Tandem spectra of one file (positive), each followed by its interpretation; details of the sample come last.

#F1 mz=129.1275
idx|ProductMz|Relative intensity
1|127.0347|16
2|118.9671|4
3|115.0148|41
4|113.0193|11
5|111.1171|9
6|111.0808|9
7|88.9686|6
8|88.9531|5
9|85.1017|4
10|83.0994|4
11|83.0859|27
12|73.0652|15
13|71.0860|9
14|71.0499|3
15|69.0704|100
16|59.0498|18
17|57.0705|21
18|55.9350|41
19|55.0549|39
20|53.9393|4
Likely formula C8H16O ([M+H]+, ion C8H17O+). Retention 10.0 min.
Ranked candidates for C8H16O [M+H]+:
- 1-Octen-3-ol, C=CC(O)CCCCC (44%)
- other (56%)
Annotated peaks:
- m/z 111.1171 C8H15+ loss of H2O
- m/z 85.1017 C6H13+ loss of C2H4O
- m/z 83.0859 C6H11+ loss of C2H6O
- m/z 73.0652 C4H9O+ loss of C4H8
- m/z 71.0860 C5H11+ loss of C3H6O
- m/z 69.0704 C5H9+ loss of C3H8O
- m/z 59.0498 C3H7O+ loss of C5H10
- m/z 57.0705 C4H9+ loss of C4H8O
- m/z 55.0549 C4H7+ loss of C4H10O

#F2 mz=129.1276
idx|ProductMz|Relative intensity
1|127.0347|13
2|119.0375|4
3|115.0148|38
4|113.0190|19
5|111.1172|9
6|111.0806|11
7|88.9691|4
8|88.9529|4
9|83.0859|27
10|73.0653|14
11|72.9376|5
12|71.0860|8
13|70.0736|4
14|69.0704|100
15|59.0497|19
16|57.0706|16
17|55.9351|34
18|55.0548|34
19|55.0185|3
Likely formula C8H16O ([M+H]+, ion C8H17O+). Retention 10.1 min.
Ranked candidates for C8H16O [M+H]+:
- 1-Octen-3-ol, C=CC(O)CCCCC (44%)
- other (56%)
Annotated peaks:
- m/z 111.1172 C8H15+ loss of H2O
- m/z 83.0859 C6H11+ loss of C2H6O
- m/z 73.0653 C4H9O+ loss of C4H8
- m/z 71.0860 C5H11+ loss of C3H6O
- m/z 69.0704 C5H9+ loss of C3H8O
- m/z 59.0497 C3H7O+ loss of C5H10
- m/z 57.0706 C4H9+ loss of C4H8O
- m/z 55.0548 C4H7+ loss of C4H10O

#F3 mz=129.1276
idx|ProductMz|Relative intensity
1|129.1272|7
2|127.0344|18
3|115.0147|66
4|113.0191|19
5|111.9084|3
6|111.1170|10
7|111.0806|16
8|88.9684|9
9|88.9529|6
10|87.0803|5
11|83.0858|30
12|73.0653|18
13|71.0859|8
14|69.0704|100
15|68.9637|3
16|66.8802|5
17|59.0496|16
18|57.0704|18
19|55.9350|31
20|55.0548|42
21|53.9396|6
Likely formula C8H16O ([M+H]+, ion C8H17O+). Retention 10.2 min.
Ranked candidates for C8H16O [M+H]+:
- 1-Octen-3-ol, C=CC(O)CCCCC (44%)
- other (56%)
Annotated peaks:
- m/z 129.1272 precursor
- m/z 111.1170 C8H15+ loss of H2O
- m/z 87.0803 C5H11O+ loss of C3H6
- m/z 83.0858 C6H11+ loss of C2H6O
- m/z 73.0653 C4H9O+ loss of C4H8
- m/z 71.0859 C5H11+ loss of C3H6O
- m/z 69.0704 C5H9+ loss of C3H8O
- m/z 59.0496 C3H7O+ loss of C5H10
- m/z 57.0704 C4H9+ loss of C4H8O
- m/z 55.0548 C4H7+ loss of C4H10O

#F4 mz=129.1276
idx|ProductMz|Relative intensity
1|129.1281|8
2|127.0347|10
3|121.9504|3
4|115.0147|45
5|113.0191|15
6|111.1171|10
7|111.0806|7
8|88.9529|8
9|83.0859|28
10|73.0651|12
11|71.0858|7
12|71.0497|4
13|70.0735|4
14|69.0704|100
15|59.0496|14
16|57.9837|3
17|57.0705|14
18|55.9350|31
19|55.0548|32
Likely formula C8H16O ([M+H]+, ion C8H17O+). Retention 10.3 min.
Ranked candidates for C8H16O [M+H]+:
- 1-Octen-3-ol, C=CC(O)CCCCC (44%)
- other (56%)
Annotated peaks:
- m/z 129.1281 precursor
- m/z 111.1171 C8H15+ loss of H2O
- m/z 83.0859 C6H11+ loss of C2H6O
- m/z 73.0651 C4H9O+ loss of C4H8
- m/z 71.0858 C5H11+ loss of C3H6O
- m/z 69.0704 C5H9+ loss of C3H8O
- m/z 59.0496 C3H7O+ loss of C5H10
- m/z 57.0705 C4H9+ loss of C4H8O
- m/z 55.0548 C4H7+ loss of C4H10O

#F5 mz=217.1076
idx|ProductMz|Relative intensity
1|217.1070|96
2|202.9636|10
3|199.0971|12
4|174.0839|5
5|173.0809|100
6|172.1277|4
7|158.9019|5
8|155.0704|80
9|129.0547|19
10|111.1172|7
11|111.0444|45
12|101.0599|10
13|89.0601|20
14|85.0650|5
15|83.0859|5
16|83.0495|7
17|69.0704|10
The ion is C10H17O5+. Retention 10.4 min.
Annotated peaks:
- m/z 217.1070 precursor
- m/z 199.0971 C10H15O4+ loss of H2O
- m/z 173.0809 C8H13O4+ loss of C2H4O
- m/z 155.0704 C8H11O3+ loss of C2H6O2
- m/z 129.0547 C6H9O3+ loss of C4H8O2
- m/z 111.1172 C8H15+
- m/z 111.0444 C6H7O2+
- m/z 101.0599 C5H9O2+
- m/z 89.0601 C4H9O2+
- m/z 85.0650 C5H9O+
- m/z 83.0859 C6H11+
- m/z 83.0495 C5H7O+
- m/z 69.0704 C5H9+

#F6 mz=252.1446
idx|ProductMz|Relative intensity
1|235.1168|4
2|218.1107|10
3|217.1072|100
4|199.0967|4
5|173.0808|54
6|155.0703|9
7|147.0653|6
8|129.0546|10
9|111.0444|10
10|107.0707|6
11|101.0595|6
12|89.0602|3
The ion is C10H22NO6+. Retention 10.4 min.
Annotated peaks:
- m/z 217.1072 C10H17O5+ loss of H2O + NH3
- m/z 173.0808 C8H13O4+ loss of C2H9NO2
- m/z 155.0703 C8H11O3+ loss of C2H11NO3
- m/z 147.0653 C6H11O4+
- m/z 129.0546 C6H9O3+
- m/z 111.0444 C6H7O2+
- m/z 107.0707 C4H11O3+
- m/z 101.0595 C5H9O2+

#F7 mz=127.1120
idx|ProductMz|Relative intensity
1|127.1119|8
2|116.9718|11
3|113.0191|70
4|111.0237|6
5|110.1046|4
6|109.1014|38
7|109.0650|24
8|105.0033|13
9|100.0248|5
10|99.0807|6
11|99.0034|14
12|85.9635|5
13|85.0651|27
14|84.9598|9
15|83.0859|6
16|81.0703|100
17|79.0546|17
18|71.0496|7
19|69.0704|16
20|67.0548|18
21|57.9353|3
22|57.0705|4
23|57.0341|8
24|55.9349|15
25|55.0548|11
Likely formula C8H14O ([M+H]+, ion C8H15O+). Retention 10.4 min.
Annotated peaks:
- m/z 127.1119 precursor
- m/z 109.1014 C8H13+ loss of H2O
- m/z 99.0807 C6H11O+ loss of C2H4
- m/z 85.0651 C5H9O+ loss of C3H6
- m/z 83.0859 C6H11+ loss of C2H4O
- m/z 81.0703 C6H9+ loss of C2H6O
- m/z 79.0546 C6H7+ loss of C2H8O
- m/z 71.0496 C4H7O+ loss of C4H8
- m/z 69.0704 C5H9+ loss of C3H6O
- m/z 67.0548 C5H7+ loss of C3H8O
- m/z 57.0705 C4H9+ loss of C4H6O
- m/z 57.0341 C3H5O+ loss of C5H10
- m/z 55.0548 C4H7+ loss of C4H8O

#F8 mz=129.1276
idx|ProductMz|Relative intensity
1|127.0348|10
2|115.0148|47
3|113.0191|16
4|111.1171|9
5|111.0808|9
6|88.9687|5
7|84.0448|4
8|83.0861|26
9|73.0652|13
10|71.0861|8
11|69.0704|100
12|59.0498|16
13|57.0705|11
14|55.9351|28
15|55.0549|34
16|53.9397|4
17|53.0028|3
Likely formula C8H16O ([M+H]+, ion C8H17O+). Retention 10.4 min.
Ranked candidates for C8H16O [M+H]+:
- 1-Octen-3-ol, C=CC(O)CCCCC (44%)
- other (56%)
Annotated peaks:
- m/z 111.1171 C8H15+ loss of H2O
- m/z 83.0861 C6H11+ loss of C2H6O
- m/z 73.0652 C4H9O+ loss of C4H8
- m/z 71.0861 C5H11+ loss of C3H6O
- m/z 69.0704 C5H9+ loss of C3H8O
- m/z 59.0498 C3H7O+ loss of C5H10
- m/z 57.0705 C4H9+ loss of C4H8O
- m/z 55.0549 C4H7+ loss of C4H10O

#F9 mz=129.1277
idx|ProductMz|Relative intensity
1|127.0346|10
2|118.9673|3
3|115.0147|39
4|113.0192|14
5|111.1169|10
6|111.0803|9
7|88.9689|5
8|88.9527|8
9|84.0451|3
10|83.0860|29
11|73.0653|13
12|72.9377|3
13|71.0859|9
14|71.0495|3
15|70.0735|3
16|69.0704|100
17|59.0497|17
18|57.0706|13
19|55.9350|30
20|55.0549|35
Likely formula C8H16O ([M+H]+, ion C8H17O+). Retention 10.5 min.
Ranked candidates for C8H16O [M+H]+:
- 1-Octen-3-ol, C=CC(O)CCCCC (44%)
- other (56%)
Annotated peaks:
- m/z 111.1169 C8H15+ loss of H2O
- m/z 83.0860 C6H11+ loss of C2H6O
- m/z 73.0653 C4H9O+ loss of C4H8
- m/z 71.0859 C5H11+ loss of C3H6O
- m/z 69.0704 C5H9+ loss of C3H8O
- m/z 59.0497 C3H7O+ loss of C5H10
- m/z 57.0706 C4H9+ loss of C4H8O
- m/z 55.0549 C4H7+ loss of C4H10O

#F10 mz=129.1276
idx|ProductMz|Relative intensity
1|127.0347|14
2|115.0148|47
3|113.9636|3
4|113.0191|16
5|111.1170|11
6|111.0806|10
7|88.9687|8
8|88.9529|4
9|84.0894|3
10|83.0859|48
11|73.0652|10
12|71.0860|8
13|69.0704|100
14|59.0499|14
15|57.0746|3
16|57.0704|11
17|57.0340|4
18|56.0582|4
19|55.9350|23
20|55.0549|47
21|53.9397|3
Likely formula C8H16O ([M+H]+, ion C8H17O+). Retention 10.7 min.
Ranked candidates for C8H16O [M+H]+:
- 1-Octen-3-ol, C=CC(O)CCCCC (44%)
- other (56%)
Annotated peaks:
- m/z 111.1170 C8H15+ loss of H2O
- m/z 83.0859 C6H11+ loss of C2H6O
- m/z 73.0652 C4H9O+ loss of C4H8
- m/z 71.0860 C5H11+ loss of C3H6O
- m/z 69.0704 C5H9+ loss of C3H8O
- m/z 59.0499 C3H7O+ loss of C5H10
- m/z 57.0704 C4H9+ loss of C4H8O
- m/z 55.0549 C4H7+ loss of C4H10O

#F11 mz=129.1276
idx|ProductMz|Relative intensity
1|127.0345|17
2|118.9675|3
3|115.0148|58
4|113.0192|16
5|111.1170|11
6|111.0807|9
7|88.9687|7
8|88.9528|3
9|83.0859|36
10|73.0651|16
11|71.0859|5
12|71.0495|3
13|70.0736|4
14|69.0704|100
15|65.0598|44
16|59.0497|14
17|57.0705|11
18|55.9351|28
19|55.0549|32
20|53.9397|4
Likely formula C8H16O ([M+H]+, ion C8H17O+). Retention 10.8 min.
Ranked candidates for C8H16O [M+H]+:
- 1-Octen-3-ol, C=CC(O)CCCCC (44%)
- other (56%)
Annotated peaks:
- m/z 111.1170 C8H15+ loss of H2O
- m/z 83.0859 C6H11+ loss of C2H6O
- m/z 73.0651 C4H9O+ loss of C4H8
- m/z 71.0859 C5H11+ loss of C3H6O
- m/z 69.0704 C5H9+ loss of C3H8O
- m/z 59.0497 C3H7O+ loss of C5H10
- m/z 57.0705 C4H9+ loss of C4H8O
- m/z 55.0549 C4H7+ loss of C4H10O

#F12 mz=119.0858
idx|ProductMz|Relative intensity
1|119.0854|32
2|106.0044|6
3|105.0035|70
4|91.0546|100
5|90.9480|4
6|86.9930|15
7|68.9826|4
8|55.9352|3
The ion is C9H11+. May be an in-source fragment. Retention 10.8 min.
Annotated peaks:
- m/z 119.0854 precursor
- m/z 91.0546 C7H7+ loss of C2H4

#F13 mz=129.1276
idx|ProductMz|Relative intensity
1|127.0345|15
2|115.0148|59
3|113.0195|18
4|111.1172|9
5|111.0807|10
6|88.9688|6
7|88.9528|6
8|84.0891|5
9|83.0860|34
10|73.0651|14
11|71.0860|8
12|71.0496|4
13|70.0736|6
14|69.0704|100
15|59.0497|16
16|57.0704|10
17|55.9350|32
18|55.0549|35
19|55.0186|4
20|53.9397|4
Likely formula C8H16O ([M+H]+, ion C8H17O+). Retention 10.9 min.
Ranked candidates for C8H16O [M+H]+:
- 1-Octen-3-ol, C=CC(O)CCCCC (44%)
- other (56%)
Annotated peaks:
- m/z 111.1172 C8H15+ loss of H2O
- m/z 83.0860 C6H11+ loss of C2H6O
- m/z 73.0651 C4H9O+ loss of C4H8
- m/z 71.0860 C5H11+ loss of C3H6O
- m/z 69.0704 C5H9+ loss of C3H8O
- m/z 59.0497 C3H7O+ loss of C5H10
- m/z 57.0704 C4H9+ loss of C4H8O
- m/z 55.0549 C4H7+ loss of C4H10O

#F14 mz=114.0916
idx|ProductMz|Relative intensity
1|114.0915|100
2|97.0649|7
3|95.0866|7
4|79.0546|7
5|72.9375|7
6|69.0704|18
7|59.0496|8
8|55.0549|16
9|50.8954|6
The ion is C6H12NO+. Retention 10.9 min.
Annotated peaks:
- m/z 114.0915 precursor
- m/z 97.0649 C6H9O+ loss of NH3
- m/z 79.0546 C6H7+ loss of H2O + NH3
- m/z 69.0704 C5H9+ loss of CH3NO
- m/z 59.0496 C3H7O+ loss of C3H5N
- m/z 55.0549 C4H7+ loss of C2H5NO

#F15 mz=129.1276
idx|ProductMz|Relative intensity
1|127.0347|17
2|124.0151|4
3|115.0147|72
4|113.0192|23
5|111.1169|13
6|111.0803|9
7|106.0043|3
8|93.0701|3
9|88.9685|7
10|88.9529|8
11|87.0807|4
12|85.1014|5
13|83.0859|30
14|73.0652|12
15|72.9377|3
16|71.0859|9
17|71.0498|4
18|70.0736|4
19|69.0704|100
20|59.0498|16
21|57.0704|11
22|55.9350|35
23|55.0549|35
Likely formula C8H16O ([M+H]+, ion C8H17O+). Retention 11.0 min.
Ranked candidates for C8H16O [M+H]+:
- 1-Octen-3-ol, C=CC(O)CCCCC (44%)
- other (56%)
Annotated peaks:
- m/z 111.1169 C8H15+ loss of H2O
- m/z 85.1014 C6H13+ loss of C2H4O
- m/z 83.0859 C6H11+ loss of C2H6O
- m/z 73.0652 C4H9O+ loss of C4H8
- m/z 71.0859 C5H11+ loss of C3H6O
- m/z 71.0498 C4H7O+ loss of C4H10
- m/z 69.0704 C5H9+ loss of C3H8O
- m/z 59.0498 C3H7O+ loss of C5H10
- m/z 57.0704 C4H9+ loss of C4H8O
- m/z 55.0549 C4H7+ loss of C4H10O

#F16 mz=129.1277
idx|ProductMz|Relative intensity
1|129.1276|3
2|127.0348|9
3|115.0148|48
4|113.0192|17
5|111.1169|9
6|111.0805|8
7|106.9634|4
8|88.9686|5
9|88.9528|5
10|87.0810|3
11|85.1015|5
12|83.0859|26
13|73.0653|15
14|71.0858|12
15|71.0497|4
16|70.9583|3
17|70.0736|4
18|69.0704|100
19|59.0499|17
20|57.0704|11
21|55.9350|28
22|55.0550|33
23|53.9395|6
Likely formula C8H16O ([M+H]+, ion C8H17O+). Retention 11.1 min.
Ranked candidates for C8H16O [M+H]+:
- 1-Octen-3-ol, C=CC(O)CCCCC (44%)
- other (56%)
Annotated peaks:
- m/z 129.1276 precursor
- m/z 111.1169 C8H15+ loss of H2O
- m/z 85.1015 C6H13+ loss of C2H4O
- m/z 83.0859 C6H11+ loss of C2H6O
- m/z 73.0653 C4H9O+ loss of C4H8
- m/z 71.0858 C5H11+ loss of C3H6O
- m/z 69.0704 C5H9+ loss of C3H8O
- m/z 59.0499 C3H7O+ loss of C5H10
- m/z 57.0704 C4H9+ loss of C4H8O
- m/z 55.0550 C4H7+ loss of C4H10O

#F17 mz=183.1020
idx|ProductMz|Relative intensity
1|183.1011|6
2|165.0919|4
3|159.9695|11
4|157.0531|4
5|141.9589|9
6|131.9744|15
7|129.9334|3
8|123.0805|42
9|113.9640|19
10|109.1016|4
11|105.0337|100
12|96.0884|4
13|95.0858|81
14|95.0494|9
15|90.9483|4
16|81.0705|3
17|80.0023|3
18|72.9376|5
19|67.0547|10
The ion is C10H15O3+. Retention 11.2 min.
Ranked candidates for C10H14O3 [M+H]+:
- 3-oxaspiro[5.5]undecane-2,4-dione, O=C1CC2(CCCCC2)CC(=O)O1 (24%)
- other (76%)
Annotated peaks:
- m/z 183.1011 precursor
- m/z 165.0919 C10H13O2+ loss of H2O
- m/z 123.0805 C8H11O+ loss of C2H4O2
- m/z 105.0337 C7H5O+ loss of C3H10O2
- m/z 95.0858 C7H11+ loss of C3H4O3
- m/z 95.0494 C6H7O+ loss of C4H8O2
- m/z 67.0547 C5H7+

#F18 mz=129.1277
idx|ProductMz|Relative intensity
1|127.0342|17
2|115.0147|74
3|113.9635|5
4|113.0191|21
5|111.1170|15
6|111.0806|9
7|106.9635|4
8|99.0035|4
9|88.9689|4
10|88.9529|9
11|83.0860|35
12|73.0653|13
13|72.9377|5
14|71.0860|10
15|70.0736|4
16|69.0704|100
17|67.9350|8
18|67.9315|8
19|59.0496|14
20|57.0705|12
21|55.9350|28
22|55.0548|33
Likely formula C8H16O ([M+H]+, ion C8H17O+). Retention 11.2 min.
Ranked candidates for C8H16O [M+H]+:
- 1-Octen-3-ol, C=CC(O)CCCCC (44%)
- other (56%)
Annotated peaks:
- m/z 111.1170 C8H15+ loss of H2O
- m/z 83.0860 C6H11+ loss of C2H6O
- m/z 73.0653 C4H9O+ loss of C4H8
- m/z 71.0860 C5H11+ loss of C3H6O
- m/z 69.0704 C5H9+ loss of C3H8O
- m/z 59.0496 C3H7O+ loss of C5H10
- m/z 57.0705 C4H9+ loss of C4H8O
- m/z 55.0548 C4H7+ loss of C4H10O

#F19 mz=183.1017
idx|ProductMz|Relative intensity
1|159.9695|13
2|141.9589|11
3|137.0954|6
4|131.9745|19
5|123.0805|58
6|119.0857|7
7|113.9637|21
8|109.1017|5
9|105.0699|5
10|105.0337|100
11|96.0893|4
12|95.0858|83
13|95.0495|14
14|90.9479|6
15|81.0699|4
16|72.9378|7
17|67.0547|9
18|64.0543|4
The ion is C10H15O3+. Retention 11.3 min.
Ranked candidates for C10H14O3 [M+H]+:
- 3-oxaspiro[5.5]undecane-2,4-dione, O=C1CC2(CCCCC2)CC(=O)O1 (24%)
- other (76%)
Annotated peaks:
- m/z 137.0954 C9H13O+ loss of CH2O2
- m/z 123.0805 C8H11O+ loss of C2H4O2
- m/z 119.0857 C9H11+ loss of CH2O2 + H2O
- m/z 109.1017 C8H13+ loss of C2H2O3
- m/z 105.0699 C8H9+ loss of C2H6O3
- m/z 105.0337 C7H5O+ loss of C3H10O2
- m/z 95.0858 C7H11+ loss of C3H4O3
- m/z 95.0495 C6H7O+ loss of C4H8O2
- m/z 67.0547 C5H7+

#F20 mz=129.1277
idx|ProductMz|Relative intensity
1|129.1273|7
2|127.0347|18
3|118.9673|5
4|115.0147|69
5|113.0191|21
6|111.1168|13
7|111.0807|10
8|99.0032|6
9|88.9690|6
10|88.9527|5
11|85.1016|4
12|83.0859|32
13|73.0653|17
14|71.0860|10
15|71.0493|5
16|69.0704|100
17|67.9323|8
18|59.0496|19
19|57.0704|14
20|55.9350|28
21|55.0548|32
Likely formula C8H16O ([M+H]+, ion C8H17O+). Retention 11.3 min.
Ranked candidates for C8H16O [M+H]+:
- 1-Octen-3-ol, C=CC(O)CCCCC (44%)
- other (56%)
Annotated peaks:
- m/z 129.1273 precursor
- m/z 111.1168 C8H15+ loss of H2O
- m/z 83.0859 C6H11+ loss of C2H6O
- m/z 73.0653 C4H9O+ loss of C4H8
- m/z 71.0860 C5H11+ loss of C3H6O
- m/z 71.0493 C4H7O+ loss of C4H10
- m/z 69.0704 C5H9+ loss of C3H8O
- m/z 59.0496 C3H7O+ loss of C5H10
- m/z 57.0704 C4H9+ loss of C4H8O
- m/z 55.0548 C4H7+ loss of C4H10O

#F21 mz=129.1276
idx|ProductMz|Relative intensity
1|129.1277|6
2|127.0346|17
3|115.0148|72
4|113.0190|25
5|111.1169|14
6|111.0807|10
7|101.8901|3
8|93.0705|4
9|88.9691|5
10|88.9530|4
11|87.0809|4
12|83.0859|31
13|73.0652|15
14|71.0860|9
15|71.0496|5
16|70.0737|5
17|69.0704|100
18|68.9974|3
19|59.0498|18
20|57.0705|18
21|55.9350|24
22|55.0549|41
Likely formula C8H16O ([M+H]+, ion C8H17O+). Retention 11.4 min.
Ranked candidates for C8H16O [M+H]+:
- 1-Octen-3-ol, C=CC(O)CCCCC (44%)
- other (56%)
Annotated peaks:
- m/z 129.1277 precursor
- m/z 111.1169 C8H15+ loss of H2O
- m/z 87.0809 C5H11O+ loss of C3H6
- m/z 83.0859 C6H11+ loss of C2H6O
- m/z 73.0652 C4H9O+ loss of C4H8
- m/z 71.0860 C5H11+ loss of C3H6O
- m/z 71.0496 C4H7O+ loss of C4H10
- m/z 69.0704 C5H9+ loss of C3H8O
- m/z 59.0498 C3H7O+ loss of C5H10
- m/z 57.0705 C4H9+ loss of C4H8O
- m/z 55.0549 C4H7+ loss of C4H10O

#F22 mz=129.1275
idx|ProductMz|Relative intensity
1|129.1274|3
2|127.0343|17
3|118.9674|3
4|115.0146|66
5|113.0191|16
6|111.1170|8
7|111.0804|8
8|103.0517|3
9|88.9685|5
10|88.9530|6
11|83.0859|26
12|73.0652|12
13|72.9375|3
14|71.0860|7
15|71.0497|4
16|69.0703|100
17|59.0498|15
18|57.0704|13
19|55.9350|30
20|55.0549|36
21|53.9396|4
Likely formula C8H16O ([M+H]+, ion C8H17O+). Retention 11.6 min.
Ranked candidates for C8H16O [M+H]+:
- 1-Octen-3-ol, C=CC(O)CCCCC (44%)
- other (56%)
Annotated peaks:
- m/z 129.1274 precursor
- m/z 111.1170 C8H15+ loss of H2O
- m/z 83.0859 C6H11+ loss of C2H6O
- m/z 73.0652 C4H9O+ loss of C4H8
- m/z 71.0860 C5H11+ loss of C3H6O
- m/z 69.0703 C5H9+ loss of C3H8O
- m/z 59.0498 C3H7O+ loss of C5H10
- m/z 57.0704 C4H9+ loss of C4H8O
- m/z 55.0549 C4H7+ loss of C4H10O

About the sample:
Sample origin: Pavona decussata
Mass spectrometer: ThermoTM Q-ExactiveTM mass spectrometer
Preparation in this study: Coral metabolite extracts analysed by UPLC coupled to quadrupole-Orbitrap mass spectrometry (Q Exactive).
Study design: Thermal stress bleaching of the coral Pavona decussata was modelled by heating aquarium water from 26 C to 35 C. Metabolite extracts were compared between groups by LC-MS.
Sample: material: coral
Project: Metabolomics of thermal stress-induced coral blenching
